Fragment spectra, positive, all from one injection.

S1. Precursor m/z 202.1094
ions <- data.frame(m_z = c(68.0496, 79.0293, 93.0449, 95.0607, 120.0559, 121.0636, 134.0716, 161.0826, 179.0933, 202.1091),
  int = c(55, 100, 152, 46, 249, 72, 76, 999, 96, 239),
  ann = c("C4H6N+", "C4H3N2+", "C5H5N2+", "C5H7N2+", "C6H6N3+", NA, "C7H8N3+", "C8H9N4+", NA, "C10H12N5+ (precursor)"))
-> Composition C10H12N5+; not identified further. Retention time: 573 s.

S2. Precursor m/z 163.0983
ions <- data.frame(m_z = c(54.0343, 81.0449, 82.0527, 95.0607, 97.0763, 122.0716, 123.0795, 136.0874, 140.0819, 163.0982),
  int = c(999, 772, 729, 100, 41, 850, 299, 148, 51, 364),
  ann = c("C3H4N+", "C4H5N2+", NA, "C5H7N2+", "C5H9N2+", "C6H8N3+", "C6H9N3+•", "C7H10N3+", NA, "C8H11N4+ (precursor)"))
-> Composition C8H11N4+; not identified further. Retention time: 574 s.

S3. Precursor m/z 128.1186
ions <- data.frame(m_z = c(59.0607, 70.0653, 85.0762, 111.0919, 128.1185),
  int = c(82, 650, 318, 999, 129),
  ann = c("C2H7N2+", "C4H8N+", "C4H9N2+", "C6H11N2+", "C6H14N3+ (precursor)"))
-> Composition C6H14N3+; not identified further. Retention time: 574 s.
Chance of each structure for C6H13N3 [M+H]+: 2-(2-methyl-4,5-dihydroimidazol-1-yl)ethanamine, CC1=NCCN1CCN 10% | not listed 90%

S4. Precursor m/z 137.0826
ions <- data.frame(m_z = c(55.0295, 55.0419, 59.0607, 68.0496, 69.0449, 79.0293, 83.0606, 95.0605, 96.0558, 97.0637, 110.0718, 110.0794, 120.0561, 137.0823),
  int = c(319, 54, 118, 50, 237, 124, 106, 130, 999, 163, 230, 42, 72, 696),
  ann = c("C2H3N2+", NA, "C2H7N2+", "C4H6N+", "C3H5N2+", "C4H3N2+", "C4H7N2+", "C5H7N2+", "C4H6N3+", NA, "C5H8N3+", NA, "C6H6N3+", "C6H9N4+ (precursor)"))
-> Composition C6H9N4+; not identified further. Retention time: 574 s.

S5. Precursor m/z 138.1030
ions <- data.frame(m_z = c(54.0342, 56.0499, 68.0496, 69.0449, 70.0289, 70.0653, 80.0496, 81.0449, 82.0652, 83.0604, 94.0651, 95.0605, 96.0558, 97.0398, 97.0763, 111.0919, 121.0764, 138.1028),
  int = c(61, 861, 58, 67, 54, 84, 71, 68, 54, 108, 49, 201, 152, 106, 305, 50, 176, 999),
  ann = c("C3H4N+", "C3H6N+", "C4H6N+", "C3H5N2+", NA, "C4H8N+", "C5H6N+", "C4H5N2+", "C5H8N+", "C4H7N2+", "C6H8N+", "C5H7N2+", "C4H6N3+", NA, "C5H9N2+", "C6H11N2+", "C7H9N2+", "C7H12N3+ (precursor)"))
-> Composition C7H12N3+; not identified further. Retention time: 574 s.

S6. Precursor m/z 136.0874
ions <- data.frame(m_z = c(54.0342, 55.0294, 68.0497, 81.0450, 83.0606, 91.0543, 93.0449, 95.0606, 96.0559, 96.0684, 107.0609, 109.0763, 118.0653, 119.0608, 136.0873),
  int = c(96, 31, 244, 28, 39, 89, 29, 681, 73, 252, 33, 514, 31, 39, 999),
  ann = c("C3H4N+", "C2H3N2+", "C4H6N+", "C4H5N2+", "C4H7N2+", NA, "C5H5N2+", "C5H7N2+", "C4H6N3+", NA, "C6H7N2+", "C6H9N2+", NA, "C7H7N2+", "C7H10N3+ (precursor)"))
-> Composition C7H10N3+; not identified further. Retention time: 575 s.

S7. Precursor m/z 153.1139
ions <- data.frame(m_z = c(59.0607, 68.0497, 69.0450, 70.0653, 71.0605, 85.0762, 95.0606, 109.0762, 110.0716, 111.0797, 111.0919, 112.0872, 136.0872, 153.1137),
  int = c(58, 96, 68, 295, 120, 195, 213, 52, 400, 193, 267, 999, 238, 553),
  ann = c("C2H7N2+", "C4H6N+", "C3H5N2+", "C4H8N+", "C3H7N2+", "C4H9N2+", "C5H7N2+", "C6H9N2+", "C5H8N3+", NA, "C6H11N2+", "C5H10N3+", "C7H10N3+", "C7H13N4+ (precursor)"))
-> Composition C7H13N4+; not identified further. Retention time: 575 s.

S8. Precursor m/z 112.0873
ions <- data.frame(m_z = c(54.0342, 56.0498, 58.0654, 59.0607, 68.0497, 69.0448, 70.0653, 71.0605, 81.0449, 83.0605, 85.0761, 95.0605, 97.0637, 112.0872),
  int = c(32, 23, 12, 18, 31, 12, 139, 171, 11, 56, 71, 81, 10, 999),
  ann = c("C3H4N+", "C3H6N+", "C3H8N+", "C2H7N2+", "C4H6N+", "C3H5N2+", "C4H8N+", "C3H7N2+", "C4H5N2+", "C4H7N2+", "C4H9N2+", "C5H7N2+", NA, "C5H10N3+ (precursor)"))
-> Composition C5H10N3+; not identified further. Retention time: 576 s.

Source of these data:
Species: Mus musculus
Instrument: Q Exactive
Title: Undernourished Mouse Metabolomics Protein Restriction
